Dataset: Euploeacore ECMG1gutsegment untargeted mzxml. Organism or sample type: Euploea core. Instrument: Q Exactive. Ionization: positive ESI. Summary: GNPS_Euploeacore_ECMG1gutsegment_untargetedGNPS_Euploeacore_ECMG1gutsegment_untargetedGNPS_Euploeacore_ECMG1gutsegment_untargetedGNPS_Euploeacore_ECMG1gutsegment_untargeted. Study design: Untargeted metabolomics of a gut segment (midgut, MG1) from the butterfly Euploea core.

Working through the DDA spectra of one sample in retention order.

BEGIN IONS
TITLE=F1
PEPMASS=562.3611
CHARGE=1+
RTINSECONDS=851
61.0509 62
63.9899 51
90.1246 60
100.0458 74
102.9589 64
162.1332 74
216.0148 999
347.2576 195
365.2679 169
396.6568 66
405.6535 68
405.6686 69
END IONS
No confident match or formula.

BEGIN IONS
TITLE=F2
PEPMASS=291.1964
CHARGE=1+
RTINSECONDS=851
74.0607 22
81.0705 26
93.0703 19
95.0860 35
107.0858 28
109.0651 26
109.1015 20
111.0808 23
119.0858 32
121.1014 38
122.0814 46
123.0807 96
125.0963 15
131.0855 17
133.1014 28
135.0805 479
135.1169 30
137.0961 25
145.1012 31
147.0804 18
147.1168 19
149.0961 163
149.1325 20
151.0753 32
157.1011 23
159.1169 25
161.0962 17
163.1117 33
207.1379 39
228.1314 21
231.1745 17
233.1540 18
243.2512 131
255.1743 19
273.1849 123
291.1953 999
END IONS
Main product ions: 273.1849 C18H25O2+, 149.0961 C10H13O+, 135.0805 C9H11O+. The ion is C18H27O3+.

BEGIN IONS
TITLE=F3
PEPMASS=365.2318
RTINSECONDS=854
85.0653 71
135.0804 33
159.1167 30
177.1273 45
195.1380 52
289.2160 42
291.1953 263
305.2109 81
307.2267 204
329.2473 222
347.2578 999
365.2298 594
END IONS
No annotation.

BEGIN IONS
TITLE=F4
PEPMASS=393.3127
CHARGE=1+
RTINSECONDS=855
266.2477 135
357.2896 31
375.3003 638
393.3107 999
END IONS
Fragments: 375.3003 C23H39N2O2+, 357.2896 C23H37N2O+, 266.2477 C17H32NO+. The ion is C23H41N2O3+.

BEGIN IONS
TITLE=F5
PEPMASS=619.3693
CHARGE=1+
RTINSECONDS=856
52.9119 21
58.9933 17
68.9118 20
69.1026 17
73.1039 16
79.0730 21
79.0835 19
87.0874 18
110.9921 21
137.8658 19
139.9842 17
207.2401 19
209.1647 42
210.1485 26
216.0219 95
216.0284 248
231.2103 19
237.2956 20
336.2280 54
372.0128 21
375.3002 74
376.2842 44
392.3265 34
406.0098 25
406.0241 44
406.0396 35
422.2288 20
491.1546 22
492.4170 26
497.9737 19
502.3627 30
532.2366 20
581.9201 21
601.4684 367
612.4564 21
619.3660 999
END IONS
Unknown.

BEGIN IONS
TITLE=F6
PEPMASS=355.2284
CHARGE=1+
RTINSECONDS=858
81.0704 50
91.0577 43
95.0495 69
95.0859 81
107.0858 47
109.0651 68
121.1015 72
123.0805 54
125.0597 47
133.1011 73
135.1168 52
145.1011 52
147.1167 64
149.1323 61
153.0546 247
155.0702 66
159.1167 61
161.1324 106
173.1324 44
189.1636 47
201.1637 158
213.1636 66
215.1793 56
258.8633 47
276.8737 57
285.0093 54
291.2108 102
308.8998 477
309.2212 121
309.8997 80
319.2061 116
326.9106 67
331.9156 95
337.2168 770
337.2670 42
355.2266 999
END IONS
The ion is C23H31O3+.

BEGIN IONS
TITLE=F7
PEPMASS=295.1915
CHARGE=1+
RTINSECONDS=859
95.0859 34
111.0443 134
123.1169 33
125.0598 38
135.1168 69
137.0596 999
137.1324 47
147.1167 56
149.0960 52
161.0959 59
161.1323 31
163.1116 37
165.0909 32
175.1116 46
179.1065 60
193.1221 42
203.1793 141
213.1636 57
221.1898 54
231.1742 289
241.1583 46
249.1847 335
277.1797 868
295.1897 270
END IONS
Main product ions: 277.1797 C17H25O3+, 249.1847 C16H25O2+, 231.1742 C16H23O+, 137.0596 C8H9O2+. Ion C17H27O4+, likely [M+H]+ of C17H26O4; structure open.

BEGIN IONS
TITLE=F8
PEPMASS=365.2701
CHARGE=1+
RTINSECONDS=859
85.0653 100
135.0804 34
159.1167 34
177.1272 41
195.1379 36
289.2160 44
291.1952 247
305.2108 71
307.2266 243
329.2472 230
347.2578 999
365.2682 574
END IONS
Peaks explained: 347.2578 C22H35O3+, 329.2472 C22H33O2+, 307.2266 C19H31O3+, 291.1952 C18H27O3+. The ion is C22H37O4+.

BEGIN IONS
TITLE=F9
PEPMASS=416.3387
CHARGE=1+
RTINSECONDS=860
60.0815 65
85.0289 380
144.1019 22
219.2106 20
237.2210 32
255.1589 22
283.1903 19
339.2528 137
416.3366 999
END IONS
Fragment formulas: 339.2528 C20H35O4+, 237.2210 C16H29O+, 85.0289 C4H5O2+, 60.0815 C3H10N+. Fragments are those of a acylcarnitine. Mass fits CAR 16:0;O, C23H45NO5, as [M+H]+.

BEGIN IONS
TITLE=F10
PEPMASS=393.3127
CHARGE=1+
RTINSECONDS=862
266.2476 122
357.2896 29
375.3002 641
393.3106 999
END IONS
Fragment formulas: 375.3002 C23H39N2O2+, 357.2896 C23H37N2O+, 266.2476 C17H32NO+. The ion is C23H41N2O3+.

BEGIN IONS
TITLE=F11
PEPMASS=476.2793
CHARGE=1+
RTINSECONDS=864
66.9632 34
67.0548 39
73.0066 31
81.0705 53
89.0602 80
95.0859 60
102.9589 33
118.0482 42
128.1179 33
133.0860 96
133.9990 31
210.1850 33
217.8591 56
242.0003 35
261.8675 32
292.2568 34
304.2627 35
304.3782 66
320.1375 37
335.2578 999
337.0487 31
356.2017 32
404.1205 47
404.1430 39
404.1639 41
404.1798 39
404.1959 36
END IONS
Peaks explained: 335.2578 C21H35O3+, 133.0860 C6H13O3+, 89.0602 C4H9O2+. Level 3: LPE 18:3 | C23H42NO7P | [M+H]+.

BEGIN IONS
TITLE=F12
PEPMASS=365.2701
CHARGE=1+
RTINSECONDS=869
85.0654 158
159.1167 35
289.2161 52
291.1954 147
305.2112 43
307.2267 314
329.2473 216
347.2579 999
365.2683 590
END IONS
Fragment formulas: 347.2579 C22H35O3+, 329.2473 C22H33O2+, 307.2267 C19H31O3+, 85.0654 C5H9O+. The ion is C22H37O4+.

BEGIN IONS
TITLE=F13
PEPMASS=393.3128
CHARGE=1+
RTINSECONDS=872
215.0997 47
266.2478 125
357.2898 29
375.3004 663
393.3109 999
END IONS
The ion is C23H41N2O3+.

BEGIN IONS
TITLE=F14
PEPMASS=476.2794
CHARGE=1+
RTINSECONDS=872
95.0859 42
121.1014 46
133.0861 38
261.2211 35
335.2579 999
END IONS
Main product ions: 335.2579 C21H35O3+, 121.1014 C9H13+, 95.0859 C7H11+. Lipid: LPE 18:3 (C23H42NO7P, [M+H]+). The chain is known only by its carbons and double bonds.

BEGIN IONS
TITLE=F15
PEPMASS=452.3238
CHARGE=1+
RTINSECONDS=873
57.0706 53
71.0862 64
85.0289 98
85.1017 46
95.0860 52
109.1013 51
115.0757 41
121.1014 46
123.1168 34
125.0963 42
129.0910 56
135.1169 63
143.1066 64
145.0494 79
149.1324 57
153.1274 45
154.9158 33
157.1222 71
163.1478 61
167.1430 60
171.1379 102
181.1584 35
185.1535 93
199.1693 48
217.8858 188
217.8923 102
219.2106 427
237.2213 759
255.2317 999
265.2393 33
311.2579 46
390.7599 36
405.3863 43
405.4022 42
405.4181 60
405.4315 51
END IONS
Fragments: 255.2317 C16H31O2+, 237.2213 C16H29O+, 219.2106 C16H27+, 171.1379 C10H19O2+. Ion C22H46NO8+, likely [M+NH4]+ of C22H42O8; structure open. Likely class: Fatty Acyls.

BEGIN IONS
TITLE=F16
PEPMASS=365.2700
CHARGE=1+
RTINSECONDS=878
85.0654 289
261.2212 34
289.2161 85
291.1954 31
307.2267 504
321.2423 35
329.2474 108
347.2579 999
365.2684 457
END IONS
Main product ions: 347.2579 C22H35O3+, 307.2267 C19H31O3+. The ion is C22H37O4+.

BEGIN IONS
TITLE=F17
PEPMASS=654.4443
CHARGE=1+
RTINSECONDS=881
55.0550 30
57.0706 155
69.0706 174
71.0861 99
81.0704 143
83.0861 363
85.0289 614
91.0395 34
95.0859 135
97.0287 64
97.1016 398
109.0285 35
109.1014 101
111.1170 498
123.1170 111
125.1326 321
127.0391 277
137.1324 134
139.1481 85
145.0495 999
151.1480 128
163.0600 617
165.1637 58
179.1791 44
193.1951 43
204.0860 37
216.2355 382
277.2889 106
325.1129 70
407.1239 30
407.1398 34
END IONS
Peaks explained: 163.0600 C6H11O5+, 145.0495 C6H9O4+, 111.1170 C8H15+, 85.0289 C4H5O2+. Ion C32H64NO12+, likely [M+NH4]+ of C32H60O12; structure open.

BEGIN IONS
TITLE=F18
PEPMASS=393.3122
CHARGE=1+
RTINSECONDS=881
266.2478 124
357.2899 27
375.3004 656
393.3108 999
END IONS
Fragments: 375.3004 C23H39N2O2+, 357.2899 C23H37N2O+, 266.2478 C17H32NO+. The ion is C23H41N2O3+.
